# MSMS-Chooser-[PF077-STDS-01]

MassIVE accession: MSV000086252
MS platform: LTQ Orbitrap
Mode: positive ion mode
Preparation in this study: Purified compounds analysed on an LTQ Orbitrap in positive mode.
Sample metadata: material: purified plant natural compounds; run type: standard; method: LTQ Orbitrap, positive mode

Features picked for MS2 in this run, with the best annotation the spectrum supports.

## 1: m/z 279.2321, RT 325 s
strong (>30%): 57.0706 [C4H9+] 93.0701 [C7H9+ (C11H22O2 lost)] 107.0856 [C8H11+ (C10H20O2 lost)] 135.1166 [C10H15+ (C8H16O2 lost)] 149.0230
medium (5-30%): 55.0547 [C4H7+] 69.0705 [C5H9+] 79.0548 [C6H7+] 81.0702 [C6H9+ (C12H22O2 lost)] 91.0546 [C7H7+ (C11H24O2 lost)] 95.8662 109.1010 [C8H13+ (C10H18O2 lost)] 127.1116 [C8H15O+ (C10H16O lost)] 261.2202 [C18H29O+ (H2O lost)]
What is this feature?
The ion is C18H31O2+.
Ranked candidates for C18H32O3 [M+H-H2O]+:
- 0.30 CCCCCCCC(=O)OC1CC2CCC1(C)OC2(C)C
- 0.70 other

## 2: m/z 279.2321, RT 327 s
strong (>30%): 57.0706 [C4H9+] 93.0701 [C7H9+ (C11H22O2 lost)] 107.0855 [C8H11+ (C10H20O2 lost)] 127.1115 [C8H15O+ (C10H16O lost)] 135.1166 [C10H15+ (C8H16O2 lost)] 153.1274 [C10H17O+ (C8H14O lost)]
medium (5-30%): 67.0549 [C5H7+] 69.0704 [C5H9+] 71.0863 [C5H11+] 79.0546 [C6H7+] 81.0703 [C6H9+ (C12H22O2 lost)] 91.0547 [C7H7+ (C11H24O2 lost)] 95.0858 [C7H11+ (C11H20O2 lost)] 109.1011 [C8H13+ (C10H18O2 lost)] 137.0961 [C9H13O+ (C9H18O lost)] 145.1221 [C8H17O2+ (C10H14 lost)] 149.0232 205.1952 [C15H25+ (C3H6O2 lost)] 261.2214 [C18H29O+ (H2O lost)] 279.2313 [C18H31O2+ (precursor)]
weak (<5%): 147.1639
What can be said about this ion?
The ion is C18H31O2+.

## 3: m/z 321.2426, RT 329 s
strong (>30%): 69.0704 [C5H9+] 123.1167 [C9H15+ (C11H18O3 lost)] 151.1116 [C10H15O+ (C10H18O2 lost)]
medium (5-30%): 59.0498 [C3H7O+] 67.0548 [C5H7+] 71.0498 [C4H7O+] 81.0703 [C6H9+] 83.0497 [C5H7O+] 84.9597 93.0700 [C7H9+] 95.0860 [C7H11+] 107.0855 [C8H11+] 109.0647 [C7H9O+] 109.1013 [C8H13+] 135.1167 [C10H15+ (C10H18O3 lost)] 180.9844 242.9834 303.2321 [C20H31O2+ (H2O lost)] 321.2422 [C20H33O3+ (precursor)]
weak (<5%): 62.9647 119.0850
Identity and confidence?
The ion is C20H33O3+.

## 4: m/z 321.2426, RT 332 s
strong (>30%): 69.0704 [C5H9+] 123.1167 [C9H15+ (C11H18O3 lost)] 151.1116 [C10H15O+ (C10H18O2 lost)]
medium (5-30%): 81.0704 [C6H9+] 84.9599 93.0701 [C7H9+] 95.0859 [C7H11+] 107.0856 [C8H11+] 109.1015 [C8H13+] 135.1168 [C10H15+ (C10H18O3 lost)]
weak (<5%): 55.9762 67.0547 84.0366 91.0546 109.0648 115.0861 127.0758 175.1128 180.9838 321.2408 [C20H33O3+ (precursor)]
What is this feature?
The ion is C20H33O3+.

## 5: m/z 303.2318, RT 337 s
strong (>30%): 57.0706 [C4H9+] 71.0861 [C5H11+] 81.0703 [C6H9+] 85.1015 [C6H13+] 95.0856 [C7H11+] 131.0853 [C10H11+ (C10H20O2 lost)] 155.1430 [C10H19O+ (C10H12O lost)]
medium (5-30%): 67.0548 [C5H7+] 69.0704 [C5H9+] 91.0545 [C7H7+] 93.0703 [C7H9+] 105.0702 [C8H9+ (C12H22O2 lost)] 107.0856 [C8H11+ (C12H20O2 lost)] 109.0643 [C7H9O+ (C13H22O lost)] 109.1010 [C8H13+ (C12H18O2 lost)] 123.1165 [C9H15+ (C11H16O2 lost)] 133.1015 [C10H13+ (C10H18O2 lost)] 135.1162 [C10H15+ (C10H16O2 lost)] 137.1324 [C10H17+ (C10H14O2 lost)] 151.1111 [C10H15O+ (C10H16O lost)] 159.1169 [C12H15+ (C8H16O2 lost)] 175.1480 [C13H19+ (C7H12O2 lost)] 220.9050 303.2309 [C20H31O2+ (precursor)]
weak (<5%): 58.8894 59.9980 83.0862 [C6H11+] 136.8997 224.9133
Annotation?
The ion is C20H31O2+.

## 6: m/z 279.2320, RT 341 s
strong (>30%): 57.0706 [C4H9+] 93.0701 [C7H9+ (C11H22O2 lost)] 107.0855 [C8H11+ (C10H20O2 lost)] 119.0852 [C9H11+ (C9H20O2 lost)] 127.1114 [C8H15O+ (C10H16O lost)] 135.1166 [C10H15+ (C8H16O2 lost)] 149.0231
medium (5-30%): 67.0547 [C5H7+] 90.1234 106.0263 109.1010 [C8H13+ (C10H18O2 lost)] 116.9341 136.1448 137.0956 [C9H13O+ (C9H18O lost)] 261.2198 [C18H29O+ (H2O lost)] 279.2313 [C18H31O2+ (precursor)]
What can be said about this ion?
The ion is C18H31O2+.

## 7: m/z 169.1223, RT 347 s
strong (>30%): 93.0702 [C7H9+ (C3H8O2 lost)] 107.0855 [C8H11+ (C2H6O2 lost)] 111.0917 123.1166 [C9H15+ (CH2O2 lost)]
medium (5-30%): 59.0610 67.0548 [C5H7+ (C5H10O2 lost)] 70.0658 71.0498 [C4H7O+ (C6H10O lost)] 72.0812 79.0215 81.0704 [C6H9+ (C4H8O2 lost)] 84.0813 85.0765 91.0545 [C7H7+ (C3H10O2 lost)] 95.0493 [C6H7O+ (C4H10O lost)] 95.0859 [C7H11+ (C3H6O2 lost)] 105.0698 [C8H9+ (C2H8O2 lost)] 109.0647 [C7H9O+ (C3H8O lost)] 109.1009 [C8H13+ (C2H4O2 lost)] 111.0803 [C7H11O+ (C3H6O lost)] 124.9912 125.9894 126.1027 128.1177 133.1012 [C10H13+ (2 H2O lost)] 151.1115 [C10H15O+ (H2O lost)] 169.1225 [C10H17O2+ (precursor)]
weak (<5%): 79.0544 97.0649 97.0757 98.0718 109.0760 110.0710 127.1111 [C8H15O+ (C2H2O lost)] 152.0819 152.1183
Which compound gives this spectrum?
C10H17O2+; most likely C10H16O2 as [M+H]+. No structure assigned.

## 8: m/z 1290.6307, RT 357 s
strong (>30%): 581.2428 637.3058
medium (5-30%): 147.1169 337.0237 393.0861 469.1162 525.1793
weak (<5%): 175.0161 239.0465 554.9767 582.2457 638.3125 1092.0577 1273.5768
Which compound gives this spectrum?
Unknown.
